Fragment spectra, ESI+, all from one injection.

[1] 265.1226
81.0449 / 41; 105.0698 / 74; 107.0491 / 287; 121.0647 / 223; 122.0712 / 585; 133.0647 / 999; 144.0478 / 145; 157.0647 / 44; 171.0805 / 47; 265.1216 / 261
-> The ion is C18H17O2+. (p = 1.00). Eluted at 110 s.
Annotated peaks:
105.0698 C8H9+
107.0491 C7H7O+
121.0647 C8H9O+
133.0647 C9H9O+
157.0647 C11H9O+
171.0805 C12H11O+ (loss of C6H6O)
265.1216 C18H17O2+ (precursor)

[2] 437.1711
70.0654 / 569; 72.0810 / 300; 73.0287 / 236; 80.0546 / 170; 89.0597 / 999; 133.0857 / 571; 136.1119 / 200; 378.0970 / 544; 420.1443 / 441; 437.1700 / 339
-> Precursor ion composition C24H25N2O6+; no structure assigned. Eluted at 113 s.
Annotated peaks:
70.0654 C4H8N+
72.0810 C4H10N+
73.0287 C3H5O2+
136.1119 C9H14N+
378.0970 C21H16NO6+ (loss of C3H9N)
420.1443 C24H22NO6+ (loss of NH3)
437.1700 C24H25N2O6+ (precursor)

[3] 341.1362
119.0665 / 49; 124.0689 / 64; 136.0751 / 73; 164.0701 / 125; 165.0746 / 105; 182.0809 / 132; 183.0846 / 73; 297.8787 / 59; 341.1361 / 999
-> No confident match or formula. Eluted at 110 s.

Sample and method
Organisms in the study include: Homo sapiens, Solanum lycopersicum
Acquired on: Q Exactive
Sample metadata: material: human fecal extract; group: mixture percent fecal 1_fecal 2_tomato_serum: 100_0_0_0; method: C18 chromatography, positive mode, Q Exactive; extract: 70/30 methanol/water, SPE
Project: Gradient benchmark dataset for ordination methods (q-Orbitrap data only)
